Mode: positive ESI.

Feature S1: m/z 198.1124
69.034:3 72.081:4 105.070:5[C8H9+ loss of C2H7NO3] 110.060:14[C6H8NO+ loss of C4H8O2] 120.081:10[C8H10N+ loss of C2H6O3] 122.073:6 124.076:5[C7H10NO+ loss of C3H6O2] 125.023:100[C6H5O3+ loss of C4H11N] 127.039:24[C6H7O3+ loss of C4H9N] 137.096:50[C9H13O+ loss of CH3NO2] 138.091:5[C8H12NO+ loss of C2H4O2] 148.076:2 152.107:38[C9H14NO+ loss of CH2O2] 154.123:2 155.058:6 156.066:12[C7H10NO3+ loss of C3H6] 166.087:9[C9H12NO2+ loss of CH4O] 170.084:34 180.102:4[C10H14NO2+ loss of H2O] 181.086:12[C10H13O3+ loss of NH3] 198.112:36[C10H16NO3+ precursor]
Interpretation: The ion is C10H16NO3+. Estimated probability 1.00. Retention time: 91 s.

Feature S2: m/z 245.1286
70.065:4[C4H8N+ loss of C10H9NO2] 84.960:3 91.116:2 107.049:100[C7H7O+ loss of C7H10N2O] 124.936:2 148.076:72[C9H10NO+ loss of C5H7NO] 176.071:5[C10H10NO2+ loss of C4H7N] 245.129:87[C14H17N2O2+ precursor]
Interpretation: The ion is C14H17N2O2+. Estimated probability 0.99. Retention time: 91 s.

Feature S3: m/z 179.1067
55.055:1 59.049:1 79.054:1 81.070:1 91.054:3[C7H7+ loss of C4H8O2] 93.070:8[C7H9+ loss of C4H6O2] 95.049:2[C6H7O+ loss of C5H8O] 105.070:7[C8H9+ loss of C3H6O2] 107.086:20[C8H11+ loss of C3H4O2] 109.101:1[C8H13+ loss of C3H2O2] 119.086:3[C9H11+ loss of C2H4O2] 121.065:3[C8H9O+ loss of C3H6O] 123.044:1[C7H7O2+ loss of C4H8] 133.101:34[C10H13+ loss of CH2O2] 135.117:2[C10H15+ loss of CO2] 137.060:2[C8H9O2+ loss of C3H6] 137.096:2[C9H13O+ loss of C2H2O] 143.085:1 150.951:1 151.112:2[C10H15O+ loss of CO] 161.096:17[C11H13O+ loss of H2O] 179.107:100[C11H15O2+ precursor]
Interpretation: The ion is C11H15O2+. Estimated probability 1.00. Retention time: 100 s.

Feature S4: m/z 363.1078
244.036:3 269.044:12[C15H9O5+ loss of C3H10O3] 271.060:14[C15H11O5+ loss of C3H8O3] 283.061:3 284.069:6 299.090:6 301.070:3 303.082:2 312.062:3 327.086:27[C18H15O6+ loss of 2 H2O] 345.097:100[C18H17O7+ loss of H2O] 363.107:63[C18H19O8+ precursor]
Interpretation: Likely formula C18H18O8 ([M+H]+, ion C18H19O8+). Class: Benzopyrans. Estimated probability 1.00. Retention time: 111 s.
Chance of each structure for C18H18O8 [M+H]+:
Secosterigmatocystin, COc1cc(O)c(C(CO)C(O)CO)c2oc3cccc(O)c3c(=O)c12, p=0.30
none of these, p=0.70

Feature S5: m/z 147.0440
65.039:2 91.054:39[C7H7+ loss of C2O2] 103.054:4 105.070:2 119.049:100[C8H7O+ loss of CO] 119.085:3 124.015:8 147.044:92[C9H7O2+ precursor]
Interpretation: The ion is C9H7O2+. Estimated probability 1.00. Retention time: 119 s.

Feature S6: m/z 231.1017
131.049:20[C9H7O+ loss of C5H8O2] 159.044:4[C10H7O2+ loss of C4H8O] 161.060:3 189.055:73[C11H9O3+ loss of C3H6] 201.055:3 203.070:5[C12H11O3+ loss of C2H4] 231.102:100[C14H15O3+ precursor]
Interpretation: The ion is C14H15O3+. Estimated probability 1.00. Retention time: 123 s.

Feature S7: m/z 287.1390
57.070:3[C4H9+] 121.028:1[C7H5O2+ loss of C9H14N2O] 173.060:6[C11H9O2+ loss of C5H10N2O] 186.055:1[C11H8NO2+ loss of C5H11NO] 199.075:1 201.054:11[C12H9O3+ loss of C4H10N2] 202.026:2 203.034:2 203.082:1[C11H11N2O2+ loss of C5H8O] 204.066:19[C11H10NO3+ loss of C5H9N] 214.050:2[C12H8NO3+ loss of C4H11N] 215.046:1[C11H7N2O3+ loss of C5H12] 223.076:1[C15H11O2+ loss of CH8N2O] 229.061:2[C12H9N2O3+ loss of C4H10] 230.068:9[C12H10N2O3+•] 241.050:1 241.086:1[C15H13O3+ loss of CH6N2] 256.021:1 269.081:11 269.128:1 270.113:8[C16H16NO3+ loss of NH3] 287.139:100[C16H19N2O3+ precursor]
Interpretation: The ion is C16H19N2O3+. Estimated probability 0.95. Retention time: 126 s.

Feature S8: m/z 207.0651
133.065:15[C9H9O+ loss of C2H2O3] 137.060:4 150.063:2 151.075:11[C9H11O2+ loss of C2O2] 161.060:6[C10H9O2+ loss of CH2O2] 164.047:3 179.070:100[C10H11O3+ loss of CO] 207.065:71[C11H11O4+ precursor]
Interpretation: The ion is C11H11O4+. Estimated probability 1.00. Retention time: 135 s.

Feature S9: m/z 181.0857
84.960:41 91.054:9[C7H7+ loss of C3H6O3] 93.070:6[C7H9+ loss of C3H4O3] 95.049:5[C6H7O+ loss of C4H6O2] 102.970:8 107.049:9[C7H7O+ loss of C3H6O2] 108.057:9 120.981:7 121.065:19[C8H9O+ loss of C2H4O2] 122.072:13[C8H10O+•] 123.080:12[C8H11O+ loss of C2H2O2] 125.059:5[C7H9O2+ loss of C3H4O] 135.081:11[C9H11O+ loss of CH2O2] 136.052:20[C8H8O2+•] 137.060:8[C8H9O2+ loss of C2H4O] 138.067:43[C8H10O2+•] 139.075:6[C8H11O2+ loss of C2H2O] 148.052:15[C9H8O2+•] 151.075:44[C9H11O2+ loss of CH2O] 153.091:55[C9H13O2+ loss of CO] 166.063:100[C9H10O3+•] 181.087:21[C10H13O3+ precursor]
Interpretation: The ion is C10H13O3+. Estimated probability 0.97. Retention time: 135 s.

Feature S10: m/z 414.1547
179.070:7[C10H11O3+] 205.074:2 206.081:5[C11H12NO3+] 220.097:100[C12H14NO3+ from *C1c2c(cc3c(c2OC)OCO3)CCN1C] 323.091:3[C19H15O5+ loss of C3H9NO2] 350.079:2 353.102:14[C20H17O6+ loss of C2H7NO] 365.102:4[C21H17O6+ loss of CH7NO] 414.155:28[C22H24NO7+ precursor]
Interpretation: C22H23NO7, seen as [M+H]+. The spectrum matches Noscapine, COc1ccc2c(c1OC)C(=O)OC2C1c2c(cc3c(c2OC)OCO3)CCN1C (MSI level 2). Retention time: 141 s.

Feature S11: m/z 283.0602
94.882:1 183.045:1 214.950:1 225.055:13[C14H9O3+ loss of C2H2O2] 245.905:1 253.050:14[C15H9O4+ loss of CH2O] 255.067:1 283.060:100[C16H11O5+ precursor]
Interpretation: The ion is C16H11O5+. Estimated probability 1.00. Retention time: 146 s.
Chance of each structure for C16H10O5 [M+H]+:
Pseudobaptigenin, O=c1c(-c2ccc3c(c2)OCO3)coc2cc(O)ccc12, p=0.11
Dehydromaackiain, Oc1ccc2c(c1)OCc1c-2oc2cc3c(cc12)OCO3, p=0.07
none of these, p=0.82

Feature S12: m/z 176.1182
56.965:5 94.065:4[C6H8N+ loss of C4H6N2] 105.069:3[C8H9+ loss of C2H5N3] 107.060:5[C6H7N2+ loss of C4H7N] 108.081:6[C7H10N+ loss of C3H4N2] 119.060:4[C7H7N2+ loss of C3H7N] 120.056:5[C6H6N3+ loss of C4H8] 122.096:20[C8H12N+ loss of C2H2N2] 132.081:11[C9H10N+ loss of CH4N2] 133.076:6[C8H9N2+ loss of C2H5N] 134.071:44[C7H8N3+ loss of C3H6] 135.044:9 135.091:5[C8H11N2+ loss of C2H3N] 146.071:5[C8H8N3+ loss of C2H6] 147.092:45[C9H11N2+ loss of CH3N] 149.107:73[C9H13N2+ loss of HCN] 150.951:4 152.990:7 159.092:69[C10H11N2+ loss of NH3] 160.087:4[C9H10N3+ loss of CH4] 161.095:45[C9H11N3+•] 176.118:100[C10H14N3+ precursor]
Interpretation: The ion is C10H14N3+. Estimated probability 1.00. Retention time: 146 s.

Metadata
Acquired on: Q Exactive
This injection: run type: standard; method: ddMS2 collision energy 20 eV with in-source fragmentation; material: NIH natural products library pooled plates 8, 10, 18, 20, 28
Study: IIN - Benchmarking dataset - NIH Natural Products - Dilutions and in-source fragmentation experiments
Keywords: Benchmarking
